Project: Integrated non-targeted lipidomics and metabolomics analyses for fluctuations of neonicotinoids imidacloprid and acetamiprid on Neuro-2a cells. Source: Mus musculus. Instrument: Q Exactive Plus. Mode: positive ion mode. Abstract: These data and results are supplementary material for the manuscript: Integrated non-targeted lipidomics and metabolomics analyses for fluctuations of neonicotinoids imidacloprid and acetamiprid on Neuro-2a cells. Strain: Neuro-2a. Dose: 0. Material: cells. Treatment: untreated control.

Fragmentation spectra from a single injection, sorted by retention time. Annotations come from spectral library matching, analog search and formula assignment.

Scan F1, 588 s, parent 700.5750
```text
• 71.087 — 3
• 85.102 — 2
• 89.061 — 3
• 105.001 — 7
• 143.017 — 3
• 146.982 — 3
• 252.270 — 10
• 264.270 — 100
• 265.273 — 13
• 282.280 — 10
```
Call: Fragments are those of a hexosylceramide. Mass fits HexCer 18:1;O2/16:0, C40H77NO8, as [M+H]+.
Fragment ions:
  252.270 C17H34N+
  264.270 C18H34N+
  282.280 C18H36NO+

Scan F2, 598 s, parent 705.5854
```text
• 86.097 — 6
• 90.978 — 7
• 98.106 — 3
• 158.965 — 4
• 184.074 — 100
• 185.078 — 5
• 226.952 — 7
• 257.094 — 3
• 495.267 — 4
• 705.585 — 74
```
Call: Not annotated.

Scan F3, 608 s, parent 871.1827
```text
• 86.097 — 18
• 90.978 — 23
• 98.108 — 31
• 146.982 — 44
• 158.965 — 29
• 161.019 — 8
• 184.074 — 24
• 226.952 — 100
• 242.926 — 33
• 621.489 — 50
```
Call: No confident match or formula.

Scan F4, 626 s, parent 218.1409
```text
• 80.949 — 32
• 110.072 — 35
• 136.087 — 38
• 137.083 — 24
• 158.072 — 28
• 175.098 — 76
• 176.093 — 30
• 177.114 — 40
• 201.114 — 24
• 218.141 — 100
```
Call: Ion formula probably C11H16N5+. Confidence 0.56.
Fragment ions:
  110.072 C5H8N3+
  136.087 C7H10N3+ loss of C4H6N2
  137.083 C6H9N4+ loss of C5H7N
  158.072 C9H8N3+ loss of C2H8N2
  175.098 C9H11N4+ loss of C2H5N
  201.114 C11H13N4+ loss of NH3
  218.141 C11H16N5+ precursor

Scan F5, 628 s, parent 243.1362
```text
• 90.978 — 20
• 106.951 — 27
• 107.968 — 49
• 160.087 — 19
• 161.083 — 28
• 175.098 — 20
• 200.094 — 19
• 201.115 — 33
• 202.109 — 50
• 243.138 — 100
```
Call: Composition C12H15N6+; not identified further. This ion alone may not settle the call. Confidence 0.96.
Fragment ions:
  160.087 C9H10N3+ loss of C3H5N3
  161.083 C8H9N4+ loss of C4H6N2
  175.098 C9H11N4+ loss of C3H4N2
  200.094 C10H10N5+ loss of C2H5N
  201.115 C11H13N4+ loss of CH2N2
  202.109 C10H12N5+ loss of C2H3N
  243.138 C12H15N6+ precursor

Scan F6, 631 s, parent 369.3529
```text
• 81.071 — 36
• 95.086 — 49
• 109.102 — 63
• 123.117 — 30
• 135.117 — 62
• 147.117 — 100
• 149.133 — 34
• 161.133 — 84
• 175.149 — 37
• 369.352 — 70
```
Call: Composition C27H45+; not identified further. Likely class: Steroids and steroid derivatives. Confidence 1.00.
Fragment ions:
  81.071 C6H9+
  95.086 C7H11+
  109.102 C8H13+
  123.117 C9H15+
  135.117 C10H15+
  147.117 C11H15+
  149.133 C11H17+
  161.133 C12H17+
  175.149 C13H19+
  369.352 C27H45+ precursor

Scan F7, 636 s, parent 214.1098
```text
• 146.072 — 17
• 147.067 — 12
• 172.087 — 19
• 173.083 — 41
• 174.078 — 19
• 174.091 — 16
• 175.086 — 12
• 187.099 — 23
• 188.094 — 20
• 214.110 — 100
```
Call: Ion formula probably C11H12N5+. This ion alone may not settle the call. Confidence 0.59.
Fragment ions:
  146.072 C8H8N3+ loss of C3H4N2
  147.067 C7H7N4+ loss of C4H5N
  172.087 C10H10N3+ loss of CH2N2
  173.083 C9H9N4+ loss of C2H3N
  174.078 C8H8N5+ loss of C3H4
  174.091 C9H10N4+•
  175.086 C8H9N5+•
  187.099 C10H11N4+ loss of HCN
  188.094 C9H10N5+ loss of C2H2
  214.110 C11H12N5+ precursor

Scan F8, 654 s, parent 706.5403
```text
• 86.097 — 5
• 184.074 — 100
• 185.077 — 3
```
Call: Ion C38H77NO8P+, likely [M+H]+ of C38H76NO8P; structure open. Likely class: Glycerophospholipids. Confidence 0.97.
Fragment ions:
  86.097 C5H12N+
  184.074 C5H15NO4P+

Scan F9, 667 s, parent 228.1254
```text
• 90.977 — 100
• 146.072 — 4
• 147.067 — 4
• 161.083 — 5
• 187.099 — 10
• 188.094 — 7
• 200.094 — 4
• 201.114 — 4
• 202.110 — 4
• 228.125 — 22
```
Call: Unassigned.

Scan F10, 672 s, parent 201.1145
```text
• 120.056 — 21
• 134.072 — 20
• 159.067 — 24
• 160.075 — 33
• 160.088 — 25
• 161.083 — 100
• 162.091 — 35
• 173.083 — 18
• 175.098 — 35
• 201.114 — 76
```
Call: Formula only (level 4): ion C11H13N4+; adduct uncertain.
Fragment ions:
  120.056 C6H6N3+ loss of C5H7N
  134.072 C7H8N3+ loss of C4H5N
  159.067 C8H7N4+ loss of C3H6
  160.075 C8H8N4+•
  160.088 C9H10N3+ loss of C2H3N
  161.083 C8H9N4+ loss of C3H4
  162.091 C8H10N4+•
  173.083 C9H9N4+ loss of C2H4
  175.098 C9H11N4+ loss of C2H2
  201.114 C11H13N4+ precursor

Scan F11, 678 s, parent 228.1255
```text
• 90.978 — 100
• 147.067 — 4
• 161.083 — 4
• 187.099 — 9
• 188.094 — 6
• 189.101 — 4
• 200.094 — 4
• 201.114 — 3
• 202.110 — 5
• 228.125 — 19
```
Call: Unassigned.

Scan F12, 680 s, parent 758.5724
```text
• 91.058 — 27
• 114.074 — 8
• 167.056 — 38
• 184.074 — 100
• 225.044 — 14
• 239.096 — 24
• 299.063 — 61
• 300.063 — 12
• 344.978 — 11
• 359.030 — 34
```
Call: Lipid: PC 34:2 (C42H80NO8P, [M+H]+). Sum composition; the individual chains are not resolved.
Fragment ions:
  184.074 C5H15NO4P+
  239.096 C15H13NO2+•

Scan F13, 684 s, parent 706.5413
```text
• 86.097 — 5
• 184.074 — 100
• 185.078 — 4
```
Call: PC 30:0, C38H76NO8P, [M+H]+; phosphatidylcholine by its class-specific fragments. Sum composition; the individual chains are not resolved.
Fragment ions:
  86.097 C5H12N+
  184.074 C5H15NO4P+

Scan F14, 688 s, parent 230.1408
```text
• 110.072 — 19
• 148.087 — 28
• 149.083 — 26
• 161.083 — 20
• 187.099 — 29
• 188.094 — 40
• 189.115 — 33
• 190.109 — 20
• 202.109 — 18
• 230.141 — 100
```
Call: Ion formula probably C12H16N5+. This ion alone may not settle the call. Confidence 0.77.
Fragment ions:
  110.072 C5H8N3+
  148.087 C8H10N3+ loss of C4H6N2
  149.083 C7H9N4+ loss of C5H7N
  161.083 C8H9N4+ loss of C4H7N
  187.099 C10H11N4+ loss of C2H5N
  188.094 C9H10N5+ loss of C3H6
  189.115 C10H13N4+ loss of C2H3N
  190.109 C9H12N5+ loss of C3H4
  202.109 C10H12N5+ loss of C2H4
  230.141 C12H16N5+ precursor

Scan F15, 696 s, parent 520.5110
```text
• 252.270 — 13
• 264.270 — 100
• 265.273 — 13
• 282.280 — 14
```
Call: Cer 18:1;O2/16:0, C34H67NO3, [M+H-H2O]+; ceramide by its class-specific fragments. Double-bond positions are not determined.
Fragment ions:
  252.270 C17H34N+
  264.270 C18H34N+
  282.280 C18H36NO+

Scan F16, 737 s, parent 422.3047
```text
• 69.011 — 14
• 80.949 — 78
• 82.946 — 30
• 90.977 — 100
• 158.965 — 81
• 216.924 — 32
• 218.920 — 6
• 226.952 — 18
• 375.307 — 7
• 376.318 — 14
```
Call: No annotation.

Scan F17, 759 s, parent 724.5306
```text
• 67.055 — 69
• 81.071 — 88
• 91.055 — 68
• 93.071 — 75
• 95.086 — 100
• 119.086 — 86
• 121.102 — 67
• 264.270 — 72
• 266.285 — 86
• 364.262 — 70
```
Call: Tentative: PE O-36:5 (C41H74NO7P, [M+H]+). Sum composition; the individual chains are not resolved. Belongs to ether phosphatidylethanolamine.
Fragment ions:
  91.055 C7H7+
  93.071 C7H9+
  95.086 C7H11+
  119.086 C9H11+
  121.102 C9H13+
  266.285 C18H36N+
  364.262 C22H36O4+•

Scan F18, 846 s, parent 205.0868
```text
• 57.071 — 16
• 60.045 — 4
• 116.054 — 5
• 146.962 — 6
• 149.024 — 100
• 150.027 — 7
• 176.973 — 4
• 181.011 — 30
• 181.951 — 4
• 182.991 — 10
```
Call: Composition C12H13O3+; not identified further. Confidence 0.99.
Fragment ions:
  57.071 C4H9+
  149.024 C8H5O3+ loss of C4H8
Structure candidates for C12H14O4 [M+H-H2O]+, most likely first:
  Diethyl phthalate, CCOC(=O)c1ccccc1C(=O)OCC: 0.14
  Monobutyl phthalate, CCCCOC(=O)c1ccccc1C(=O)O: 0.11
  something else: 0.75

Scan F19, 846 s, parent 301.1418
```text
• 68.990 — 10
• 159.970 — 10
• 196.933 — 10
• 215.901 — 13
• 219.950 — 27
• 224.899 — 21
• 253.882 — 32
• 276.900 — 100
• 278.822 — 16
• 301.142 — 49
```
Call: Not annotated.

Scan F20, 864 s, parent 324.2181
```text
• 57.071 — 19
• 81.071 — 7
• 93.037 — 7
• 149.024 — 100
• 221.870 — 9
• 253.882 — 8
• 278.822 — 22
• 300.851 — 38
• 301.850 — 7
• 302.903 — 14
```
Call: Ion C18H30NO4+, likely [M+NH4]+ of C18H26O4; structure open. Likely class: Benzene and substituted derivatives. Confidence 0.93.
Fragment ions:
  57.071 C4H9+
  81.071 C6H9+
  149.024 C8H5O3+
Structure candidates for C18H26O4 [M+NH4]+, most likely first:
  Decyl hydrogen phthalate, CCCCCCCCCCOC(=O)c1ccccc1C(=O)O: 0.06
  Dipentyl phthalate, CCCCCOC(=O)c1ccccc1C(=O)OCCCCC: 0.05
  Monoisodecyl phthalate, CC(C)CCCCCCCOC(=O)c1ccccc1C(=O)O: 0.03
  something else: 0.86

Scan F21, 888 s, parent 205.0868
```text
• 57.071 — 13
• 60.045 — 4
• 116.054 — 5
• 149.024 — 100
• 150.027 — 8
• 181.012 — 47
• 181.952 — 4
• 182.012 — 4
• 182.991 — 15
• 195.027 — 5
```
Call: Composition C12H13O3+; not identified further. Confidence 0.92.
Fragment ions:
  57.071 C4H9+
  149.024 C8H5O3+ loss of C4H8
Structure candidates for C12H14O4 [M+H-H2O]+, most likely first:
  Diethyl phthalate, CCOC(=O)c1ccccc1C(=O)OCC: 0.23
  Monobutyl phthalate, CCCCOC(=O)c1ccccc1C(=O)O: 0.10
  something else: 0.67
